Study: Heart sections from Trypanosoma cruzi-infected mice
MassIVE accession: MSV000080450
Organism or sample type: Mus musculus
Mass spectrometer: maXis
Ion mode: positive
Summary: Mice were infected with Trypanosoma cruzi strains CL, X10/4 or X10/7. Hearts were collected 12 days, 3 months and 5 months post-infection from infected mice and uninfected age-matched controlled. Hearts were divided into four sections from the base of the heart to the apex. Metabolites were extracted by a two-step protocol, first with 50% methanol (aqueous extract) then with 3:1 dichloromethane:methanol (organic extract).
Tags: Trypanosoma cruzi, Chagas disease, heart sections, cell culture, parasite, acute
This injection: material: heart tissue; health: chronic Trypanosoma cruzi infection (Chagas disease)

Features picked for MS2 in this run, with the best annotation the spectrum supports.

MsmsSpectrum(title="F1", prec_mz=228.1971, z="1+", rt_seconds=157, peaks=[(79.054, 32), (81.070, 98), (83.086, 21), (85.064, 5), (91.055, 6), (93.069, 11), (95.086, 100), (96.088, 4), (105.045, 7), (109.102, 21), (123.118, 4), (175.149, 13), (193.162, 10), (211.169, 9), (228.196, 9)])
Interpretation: Ion formula C13H26NO2+; adduct and structure open. Confidence 0.98.
Fragment ions: 79.054 C6H7+; 81.070 C6H9+; 83.086 C6H11+; 85.064 C5H9O+; 91.055 C7H7+; 93.069 C7H9+; 95.086 C7H11+; 109.102 C8H13+; 123.118 C9H15+; 175.149 C13H19+; 211.169 C13H23O2+; 228.196 C13H26NO2+ (precursor)

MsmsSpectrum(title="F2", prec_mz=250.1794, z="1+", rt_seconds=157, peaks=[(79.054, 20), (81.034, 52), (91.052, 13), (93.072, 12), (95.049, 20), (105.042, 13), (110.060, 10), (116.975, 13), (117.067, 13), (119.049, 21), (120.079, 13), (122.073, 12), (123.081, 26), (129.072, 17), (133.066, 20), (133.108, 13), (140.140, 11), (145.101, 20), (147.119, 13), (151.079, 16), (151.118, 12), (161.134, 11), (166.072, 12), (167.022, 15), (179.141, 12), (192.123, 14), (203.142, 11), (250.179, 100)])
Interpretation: Ion formula C13H25NNaO2+; adduct and structure open. Another ion of the same compound would help confirm this. Confidence 0.95.
Fragment ions: 79.054 C6H7+; 81.034 C5H5O+; 93.072 C7H9+; 110.060 C6H8NO+; 120.079 C6H11NNa+; 123.081 C8H11O+; 145.101 C11H13+; 147.119 C11H15+; 161.134 C12H17+; 179.141 C10H20NaO+; 203.142 C12H20NaO+; 250.179 C13H25NNaO2+ (precursor)

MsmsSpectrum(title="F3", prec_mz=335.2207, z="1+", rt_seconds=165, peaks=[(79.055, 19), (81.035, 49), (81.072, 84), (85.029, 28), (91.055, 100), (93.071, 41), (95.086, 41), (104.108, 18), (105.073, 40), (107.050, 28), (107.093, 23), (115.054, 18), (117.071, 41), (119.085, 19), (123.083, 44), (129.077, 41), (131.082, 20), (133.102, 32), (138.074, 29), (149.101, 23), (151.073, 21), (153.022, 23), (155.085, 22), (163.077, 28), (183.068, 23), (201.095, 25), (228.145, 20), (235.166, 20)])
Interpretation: Ion formula C20H31O4+; adduct and structure open. Confidence 0.97.
Fragment ions: 79.055 C6H7+; 81.035 C5H5O+; 81.072 C6H9+; 85.029 C4H5O2+; 91.055 C7H7+; 93.071 C7H9+; 95.086 C7H11+; 107.050 C7H7O+; 115.054 C9H7+; 117.071 C9H9+; 119.085 C9H11+; 133.102 C10H13+; 155.085 C12H11+; 163.077 C10H11O2+

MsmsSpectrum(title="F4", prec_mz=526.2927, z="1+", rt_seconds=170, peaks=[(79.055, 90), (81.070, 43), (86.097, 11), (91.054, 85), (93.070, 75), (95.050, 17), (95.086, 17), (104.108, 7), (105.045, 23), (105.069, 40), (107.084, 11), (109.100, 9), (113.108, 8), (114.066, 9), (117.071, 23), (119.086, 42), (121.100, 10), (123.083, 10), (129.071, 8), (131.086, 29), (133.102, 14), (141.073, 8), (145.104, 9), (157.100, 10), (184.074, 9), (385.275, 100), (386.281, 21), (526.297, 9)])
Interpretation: Ion formula C27H45NO7P+; adduct and structure open. Confidence 0.99.
Fragment ions: 79.055 C6H7+; 81.070 C6H9+; 86.097 C5H12N+; 91.054 C7H7+; 93.070 C7H9+; 95.050 C6H7O+; 95.086 C7H11+; 104.108 C5H14NO+; 105.069 C8H9+; 107.084 C8H11+; 117.071 C9H9+; 119.086 C9H11+; 121.100 C9H13+; 129.071 C10H9+; 131.086 C10H11+; 133.102 C10H13+; 157.100 C12H13+; 385.275 C25H37O3+; 526.297 C27H45NO7P+ (precursor)

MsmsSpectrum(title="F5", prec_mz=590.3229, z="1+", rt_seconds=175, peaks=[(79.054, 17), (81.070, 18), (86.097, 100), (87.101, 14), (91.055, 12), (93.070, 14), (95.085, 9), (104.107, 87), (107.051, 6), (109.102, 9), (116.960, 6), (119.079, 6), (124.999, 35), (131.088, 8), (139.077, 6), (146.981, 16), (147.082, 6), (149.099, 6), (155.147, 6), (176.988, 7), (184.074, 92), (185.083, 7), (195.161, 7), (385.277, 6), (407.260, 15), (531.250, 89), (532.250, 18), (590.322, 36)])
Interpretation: Ion formula C30H50NNaO7P+; adduct and structure open. Confidence 0.97.
Fragment ions: 79.054 C6H7+; 81.070 C6H9+; 86.097 C5H12N+; 91.055 C7H7+; 95.085 C7H11+; 104.107 C5H14NO+; 109.102 C8H13+; 139.077 C8H11O2+; 146.981 C2H5NaO4P+; 147.082 C10H11O+; 531.250 C27H41NaO7P+; 532.250 C26H40NNaO7P+; 590.322 C30H50NNaO7P+ (precursor)

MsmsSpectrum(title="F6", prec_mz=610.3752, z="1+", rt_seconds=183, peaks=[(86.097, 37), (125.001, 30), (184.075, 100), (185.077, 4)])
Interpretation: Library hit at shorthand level: PC 21:1;O2 | C29H56NO10P | [M+H]+.
Fragment ions: 86.097 C5H12N+

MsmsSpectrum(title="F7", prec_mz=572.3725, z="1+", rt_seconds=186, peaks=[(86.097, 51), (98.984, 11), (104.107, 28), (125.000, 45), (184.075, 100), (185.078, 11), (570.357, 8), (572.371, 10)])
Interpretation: lysophosphatidylcholine; LPC 22:4; C30H54NO7P; [M+H]+.
Fragment ions: 86.097 C5H12N+; 98.984 H4O4P+; 104.107 C5H14NO+; 572.371 C30H55NO7P+ (precursor)

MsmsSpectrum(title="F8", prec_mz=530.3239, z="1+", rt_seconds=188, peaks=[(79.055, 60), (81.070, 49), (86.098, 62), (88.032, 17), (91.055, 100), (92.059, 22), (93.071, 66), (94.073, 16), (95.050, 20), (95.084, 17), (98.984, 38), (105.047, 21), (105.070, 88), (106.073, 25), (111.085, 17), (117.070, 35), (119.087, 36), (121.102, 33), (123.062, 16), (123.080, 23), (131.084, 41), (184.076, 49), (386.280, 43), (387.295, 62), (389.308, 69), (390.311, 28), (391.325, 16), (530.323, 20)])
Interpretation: Ion formula C27H49NO7P+; adduct and structure open. Confidence 0.99.
Fragment ions: 79.055 C6H7+; 81.070 C6H9+; 86.098 C5H12N+; 91.055 C7H7+; 93.071 C7H9+; 95.050 C6H7O+; 95.084 C7H11+; 98.984 H4O4P+; 105.070 C8H9+; 117.070 C9H9+; 119.087 C9H11+; 121.102 C9H13+; 123.080 C8H11O+; 131.084 C10H11+; 386.280 C21H41NO3P+; 389.308 C25H41O3+; 391.325 C25H43O3+; 530.323 C27H49NO7P+ (precursor)

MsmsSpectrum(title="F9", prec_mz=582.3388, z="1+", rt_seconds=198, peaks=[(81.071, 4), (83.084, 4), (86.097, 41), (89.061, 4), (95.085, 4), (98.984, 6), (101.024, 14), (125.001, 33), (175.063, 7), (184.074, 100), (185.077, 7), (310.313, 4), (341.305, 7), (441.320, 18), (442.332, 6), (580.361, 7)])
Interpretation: Ion formula C27H53NO10P+; adduct and structure open. Likely class: Glycerophospholipids. Confidence 0.94.
Fragment ions: 81.071 C6H9+; 83.084 C6H11+; 86.097 C5H12N+; 89.061 C4H9O2+; 95.085 C7H11+; 98.984 H4O4P+; 101.024 C4H5O3+; 310.313 C20H40NO+; 341.305 C21H41O3+; 441.320 C25H45O6+; 442.332 C21H49NO6P+

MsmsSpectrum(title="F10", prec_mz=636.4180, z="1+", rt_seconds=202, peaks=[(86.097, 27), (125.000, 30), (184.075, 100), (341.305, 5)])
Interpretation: Ion formula C32H63NO9P+; adduct and structure open. Confidence 0.99.
Fragment ions: 86.097 C5H12N+; 341.305 C21H41O3+

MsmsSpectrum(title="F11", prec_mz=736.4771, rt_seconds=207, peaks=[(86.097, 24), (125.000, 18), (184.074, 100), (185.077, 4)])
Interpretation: Unassigned.

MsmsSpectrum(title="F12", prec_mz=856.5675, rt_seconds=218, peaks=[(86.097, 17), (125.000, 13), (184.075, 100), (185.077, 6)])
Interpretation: Not annotated.

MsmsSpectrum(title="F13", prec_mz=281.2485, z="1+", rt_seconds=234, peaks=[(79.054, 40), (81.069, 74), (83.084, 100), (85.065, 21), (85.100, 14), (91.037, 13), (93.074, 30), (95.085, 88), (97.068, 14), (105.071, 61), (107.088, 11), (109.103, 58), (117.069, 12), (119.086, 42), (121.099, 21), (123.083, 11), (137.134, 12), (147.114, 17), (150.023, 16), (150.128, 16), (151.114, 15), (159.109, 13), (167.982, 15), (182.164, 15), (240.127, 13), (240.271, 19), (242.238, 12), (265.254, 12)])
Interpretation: Ion formula C18H33O2+; adduct and structure open. Confidence 0.99.
Fragment ions: 79.054 C6H7+; 81.069 C6H9+; 83.084 C6H11+; 85.065 C5H9O+; 85.100 C6H13+; 95.085 C7H11+; 105.071 C8H9+; 109.103 C8H13+; 117.069 C9H9+; 119.086 C9H11+; 137.134 C10H17+

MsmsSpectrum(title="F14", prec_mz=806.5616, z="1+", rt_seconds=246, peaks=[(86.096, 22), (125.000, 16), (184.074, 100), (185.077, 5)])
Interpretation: Ion formula C42H81NO11P+; adduct and structure open. Likely class: Glycerophospholipids. Confidence 0.96.
Fragment ions: 86.096 C5H12N+

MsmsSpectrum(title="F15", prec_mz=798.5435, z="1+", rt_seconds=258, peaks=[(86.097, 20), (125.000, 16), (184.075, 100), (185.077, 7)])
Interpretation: Ion formula C45H78NNaO7P+; adduct and structure open. Another ion of the same compound would help confirm this. Confidence 0.90.
Fragment ions: 86.097 C5H12N+

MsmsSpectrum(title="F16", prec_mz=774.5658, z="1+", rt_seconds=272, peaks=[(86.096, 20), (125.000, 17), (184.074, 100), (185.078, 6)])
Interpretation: Ion formula C42H81NO9P+; adduct and structure open. Confidence 0.95.
Fragment ions: 86.096 C5H12N+

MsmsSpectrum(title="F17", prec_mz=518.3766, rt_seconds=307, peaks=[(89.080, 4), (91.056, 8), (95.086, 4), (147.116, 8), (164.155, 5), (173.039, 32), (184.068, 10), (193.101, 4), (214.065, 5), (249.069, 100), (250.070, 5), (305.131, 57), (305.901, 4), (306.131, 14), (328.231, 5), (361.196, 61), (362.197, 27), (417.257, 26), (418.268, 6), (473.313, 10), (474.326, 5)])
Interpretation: Unknown.

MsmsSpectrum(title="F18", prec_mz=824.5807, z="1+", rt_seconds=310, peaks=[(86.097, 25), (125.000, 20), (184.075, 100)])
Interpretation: [M+H]+ of PC 38:5;O, C46H82NO9P. Confidence 0.94.
Fragment ions: 86.097 C5H12N+

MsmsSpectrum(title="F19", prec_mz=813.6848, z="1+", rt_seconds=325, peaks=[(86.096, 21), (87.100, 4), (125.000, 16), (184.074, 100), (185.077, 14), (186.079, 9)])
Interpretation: Fragments are those of a sphingomyelin. Mass fits SM 42:2;O2, C47H93N2O6P, as [M+H]+.
Fragment ions: 86.096 C5H12N+

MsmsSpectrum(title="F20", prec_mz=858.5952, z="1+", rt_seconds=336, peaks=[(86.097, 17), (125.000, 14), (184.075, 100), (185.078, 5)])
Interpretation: Likely formula C50H84NO8P ([M+H]+, ion C50H85NO8P+). Confidence 0.99.
Fragment ions: 86.097 C5H12N+

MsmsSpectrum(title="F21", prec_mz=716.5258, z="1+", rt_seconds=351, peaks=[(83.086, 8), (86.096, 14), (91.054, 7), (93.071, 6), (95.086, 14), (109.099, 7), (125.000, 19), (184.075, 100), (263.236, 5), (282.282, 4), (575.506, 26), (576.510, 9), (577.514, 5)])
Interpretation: Ion formula C39H75NO8P+; adduct and structure open. Likely class: Glycerophospholipids. Confidence 0.99.
Fragment ions: 83.086 C6H11+; 86.096 C5H12N+; 91.054 C7H7+; 93.071 C7H9+; 95.086 C7H11+; 263.236 C18H31O+; 282.282 C18H36NO+; 575.506 C37H67O4+

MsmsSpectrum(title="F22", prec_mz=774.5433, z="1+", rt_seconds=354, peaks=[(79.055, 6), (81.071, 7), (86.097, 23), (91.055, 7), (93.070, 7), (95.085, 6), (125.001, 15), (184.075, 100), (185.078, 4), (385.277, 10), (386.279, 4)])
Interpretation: Ion formula C45H77NO7P+; adduct and structure open. Confidence 0.98.
Fragment ions: 79.055 C6H7+; 81.071 C6H9+; 86.097 C5H12N+; 91.055 C7H7+; 93.070 C7H9+; 95.085 C7H11+
